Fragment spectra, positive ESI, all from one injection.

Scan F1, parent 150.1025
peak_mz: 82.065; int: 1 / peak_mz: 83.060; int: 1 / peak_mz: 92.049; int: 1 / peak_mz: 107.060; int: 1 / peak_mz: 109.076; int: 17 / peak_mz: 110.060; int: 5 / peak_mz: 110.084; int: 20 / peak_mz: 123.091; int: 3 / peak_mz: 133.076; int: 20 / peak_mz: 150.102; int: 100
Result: Ion formula C8H12N3+; adduct and structure open. Confidence 1.00. Eluted at 7.7 min.
Peak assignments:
  83.060: C4H7N2+ loss of C4H5N
  92.049: C6H6N+ loss of C2H6N2
  107.060: C6H7N2+ loss of C2H5N
  109.076: C6H9N2+ loss of C2H3N
  123.091: C7H11N2+ loss of HCN
  133.076: C8H9N2+ loss of NH3
  150.102: C8H12N3+ (precursor)

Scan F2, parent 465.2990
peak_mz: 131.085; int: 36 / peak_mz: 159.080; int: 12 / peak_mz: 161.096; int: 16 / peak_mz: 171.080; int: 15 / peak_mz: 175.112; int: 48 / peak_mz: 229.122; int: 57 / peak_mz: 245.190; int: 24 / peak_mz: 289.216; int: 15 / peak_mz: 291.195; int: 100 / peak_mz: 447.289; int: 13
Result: The ion is best explained as C30H41O4+. Eluted at 5.7 min.
Peak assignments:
  131.085: C10H11+
  159.080: C11H11O+
  161.096: C11H13O+
  171.080: C12H11O+
  175.112: C12H15O+
  229.122: C15H17O2+
  245.190: C17H25O+
  289.216: C19H29O2+
  291.195: C18H27O3+
  447.289: C30H39O3+ loss of H2O

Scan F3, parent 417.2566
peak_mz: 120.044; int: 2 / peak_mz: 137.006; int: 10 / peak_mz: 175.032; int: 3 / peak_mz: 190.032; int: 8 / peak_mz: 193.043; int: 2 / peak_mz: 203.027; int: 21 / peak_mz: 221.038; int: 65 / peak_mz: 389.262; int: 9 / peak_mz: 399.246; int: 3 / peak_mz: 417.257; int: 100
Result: Likely formula C24H36N2O2S ([M+H]+, ion C24H37N2O2S+). Confidence 0.87. Eluted at 6.1 min.
Peak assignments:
  137.006: C7H5OS+
  175.032: C9H7N2S+
  190.032: C10H8NOS+
  203.027: C10H7N2OS+
  389.262: C23H37N2OS+ loss of CO
  399.246: C24H35N2OS+ loss of H2O
  417.257: C24H37N2O2S+ (precursor)

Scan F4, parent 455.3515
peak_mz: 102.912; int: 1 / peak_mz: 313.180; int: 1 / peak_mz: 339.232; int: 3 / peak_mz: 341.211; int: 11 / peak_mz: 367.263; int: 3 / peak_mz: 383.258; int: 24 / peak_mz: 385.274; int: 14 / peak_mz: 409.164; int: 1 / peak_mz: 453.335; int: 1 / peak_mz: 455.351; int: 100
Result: Ion formula C30H47O3+; adduct and structure open. Confidence 0.94. Eluted at 6.0 min.
Peak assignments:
  313.180: C20H25O3+
  339.232: C23H31O2+
  341.211: C22H29O3+
  367.263: C25H35O2+ loss of C5H12O
  383.258: C25H35O3+ loss of C5H12
  385.274: C25H37O3+ loss of C5H10
  455.351: C30H47O3+ (precursor)

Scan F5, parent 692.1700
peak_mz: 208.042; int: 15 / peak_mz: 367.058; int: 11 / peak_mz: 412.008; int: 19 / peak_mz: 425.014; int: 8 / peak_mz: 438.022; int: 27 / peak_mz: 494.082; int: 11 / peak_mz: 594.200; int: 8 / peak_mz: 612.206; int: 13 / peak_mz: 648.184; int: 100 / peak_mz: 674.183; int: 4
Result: No annotation. Eluted at 5.8 min.

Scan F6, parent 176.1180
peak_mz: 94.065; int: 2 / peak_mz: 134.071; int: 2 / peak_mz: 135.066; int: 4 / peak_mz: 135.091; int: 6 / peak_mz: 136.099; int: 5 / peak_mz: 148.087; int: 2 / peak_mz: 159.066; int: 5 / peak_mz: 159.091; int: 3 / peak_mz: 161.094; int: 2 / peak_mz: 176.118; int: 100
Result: Ion formula C10H14N3+; adduct and structure open. Confidence 0.95. Eluted at 7.7 min.
Peak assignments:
  94.065: C6H8N+ loss of C4H6N2
  134.071: C7H8N3+ loss of C3H6
  135.091: C8H11N2+ loss of C2H3N
  136.099: C8H12N2+•
  148.087: C8H10N3+ loss of C2H4
  159.091: C10H11N2+ loss of NH3
  161.094: C9H11N3+•
  176.118: C10H14N3+ (precursor)

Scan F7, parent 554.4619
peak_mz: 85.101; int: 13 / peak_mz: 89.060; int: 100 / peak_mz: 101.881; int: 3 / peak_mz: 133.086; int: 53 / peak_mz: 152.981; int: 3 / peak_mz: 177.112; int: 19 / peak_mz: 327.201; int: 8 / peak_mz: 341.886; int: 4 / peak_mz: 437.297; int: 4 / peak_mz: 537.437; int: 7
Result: Likely formula C29H60O8 ([M+NH4]+, ion C29H64NO8+). Likely class: Organooxygen compounds. Confidence 0.96. Eluted at 5.8 min.
Peak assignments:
  85.101: C6H13+
  327.201: C14H31O8+
  537.437: C29H61O8+ loss of NH3
Ranked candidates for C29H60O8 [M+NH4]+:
  CCCCCCCCCCCCCCCOCCOCCOCCOCCOCCOCCOCCO (0.48)
  something else (0.52)

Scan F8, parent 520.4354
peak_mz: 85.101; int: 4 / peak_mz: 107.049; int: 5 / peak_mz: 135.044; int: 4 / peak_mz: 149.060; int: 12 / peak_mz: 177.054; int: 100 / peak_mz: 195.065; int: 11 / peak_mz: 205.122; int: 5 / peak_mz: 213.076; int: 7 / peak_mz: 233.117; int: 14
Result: Likely formula C32H54O4 ([M+NH4]+, ion C32H58NO4+). Confidence 0.93. Eluted at 6.9 min.
Peak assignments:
  107.049: C7H7O+
  135.044: C8H7O2+
  149.060: C9H9O2+
  177.054: C10H9O3+
  195.065: C10H11O4+
  205.122: C13H17O2+
  233.117: C14H17O3+

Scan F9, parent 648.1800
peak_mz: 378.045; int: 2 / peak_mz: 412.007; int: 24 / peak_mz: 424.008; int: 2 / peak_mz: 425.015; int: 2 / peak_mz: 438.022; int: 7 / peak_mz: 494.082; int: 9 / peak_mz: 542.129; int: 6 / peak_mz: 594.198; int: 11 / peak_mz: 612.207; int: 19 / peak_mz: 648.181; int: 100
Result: Unknown. Eluted at 6.0 min.

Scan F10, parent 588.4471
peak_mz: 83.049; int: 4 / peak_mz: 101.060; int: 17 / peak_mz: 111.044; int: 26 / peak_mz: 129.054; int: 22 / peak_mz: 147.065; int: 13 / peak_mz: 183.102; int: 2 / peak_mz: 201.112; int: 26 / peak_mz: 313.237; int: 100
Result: Likely formula C32H58O8 ([M+NH4]+, ion C32H62NO8+). Confidence 0.98. Eluted at 6.0 min.
Peak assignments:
  101.060: C5H9O2+
  111.044: C6H7O2+
  129.054: C6H9O3+
  147.065: C6H11O4+
  201.112: C10H17O4+
  313.237: C18H33O4+

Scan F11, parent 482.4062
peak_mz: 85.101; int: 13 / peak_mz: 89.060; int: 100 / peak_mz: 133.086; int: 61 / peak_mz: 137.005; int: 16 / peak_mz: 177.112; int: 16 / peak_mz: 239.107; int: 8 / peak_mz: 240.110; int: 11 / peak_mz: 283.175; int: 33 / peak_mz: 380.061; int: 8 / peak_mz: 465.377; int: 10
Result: Likely formula C25H52O7 ([M+NH4]+, ion C25H56NO7+). Likely class: Organooxygen compounds. Confidence 0.94. Eluted at 5.6 min.
Peak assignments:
  85.101: C6H13+
  283.175: C12H27O7+
  465.377: C25H53O7+ loss of NH3
Ranked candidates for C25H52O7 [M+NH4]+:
  CCCCCCCCCCCCCOCCOCCOCCOCCOCCOCCO (0.30)
  CC(C)CCCCCCCCCCOCCOCCOCCOCCOCCOCCO (0.12)
  something else (0.58)

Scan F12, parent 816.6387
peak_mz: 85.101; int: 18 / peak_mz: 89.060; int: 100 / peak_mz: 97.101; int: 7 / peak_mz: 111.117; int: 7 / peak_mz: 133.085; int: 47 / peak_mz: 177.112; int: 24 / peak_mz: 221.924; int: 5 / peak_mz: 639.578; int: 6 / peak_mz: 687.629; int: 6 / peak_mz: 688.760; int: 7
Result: Likely formula C42H86O13 ([M+NH4]+, ion C42H90NO13+). Confidence 0.93. Eluted at 6.2 min.
Peak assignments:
  85.101: C6H13+
  89.060: C4H9O2+
  97.101: C7H13+
  111.117: C8H15+
  133.085: C6H13O3+
  177.112: C8H17O4+
Ranked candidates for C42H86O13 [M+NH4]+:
  CCCCCCCCCCCCCCCCCCOCCOCCOCCOCCOCCOCCOCCOCCOCCOCCOCCOCCO (0.30)
  something else (0.70)

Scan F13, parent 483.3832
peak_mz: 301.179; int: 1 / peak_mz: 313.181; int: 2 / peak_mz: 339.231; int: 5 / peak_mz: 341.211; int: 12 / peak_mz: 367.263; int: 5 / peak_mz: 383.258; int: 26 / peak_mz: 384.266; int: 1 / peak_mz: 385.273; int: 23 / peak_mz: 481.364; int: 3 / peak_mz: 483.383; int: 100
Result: Formula C32H50O3 ([M+H]+), rings plus double bonds: 8. No structure assigned. Eluted at 6.2 min.
Peak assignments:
  301.179: C19H25O3+
  339.231: C23H31O2+
  341.211: C22H29O3+
  367.263: C25H35O2+
  383.258: C25H35O3+
  385.273: C25H37O3+ loss of C7H14
  483.383: C32H51O3+ (precursor)

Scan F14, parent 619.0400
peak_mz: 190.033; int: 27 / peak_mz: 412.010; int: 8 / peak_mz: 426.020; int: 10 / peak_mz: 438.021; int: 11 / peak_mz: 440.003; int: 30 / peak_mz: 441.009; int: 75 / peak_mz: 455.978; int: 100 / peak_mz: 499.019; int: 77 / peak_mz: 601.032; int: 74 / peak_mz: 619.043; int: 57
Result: Formula only (level 4): C22H9F3N8O11, [M+H]+. Eluted at 5.7 min.

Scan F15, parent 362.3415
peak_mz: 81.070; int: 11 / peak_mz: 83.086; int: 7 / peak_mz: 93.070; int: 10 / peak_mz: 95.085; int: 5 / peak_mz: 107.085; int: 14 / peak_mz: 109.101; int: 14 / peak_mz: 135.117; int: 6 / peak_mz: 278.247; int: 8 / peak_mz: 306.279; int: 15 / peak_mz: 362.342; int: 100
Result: Ion formula C24H44NO+; adduct and structure open. Confidence 1.00. Eluted at 5.8 min.
Peak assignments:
  81.070: C6H9+
  83.086: C6H11+
  93.070: C7H9+
  95.085: C7H11+
  107.085: C8H11+
  109.101: C8H13+
  135.117: C10H15+
  278.247: C18H32NO+ loss of C6H12
  306.279: C20H36NO+ loss of C4H8
  362.342: C24H44NO+ (precursor)

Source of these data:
Organism or sample type: Pseudomonas
MS platform: Q Exactive
Sample metadata: fraction: 21
Study: Fractions Pseudomonas
MassIVE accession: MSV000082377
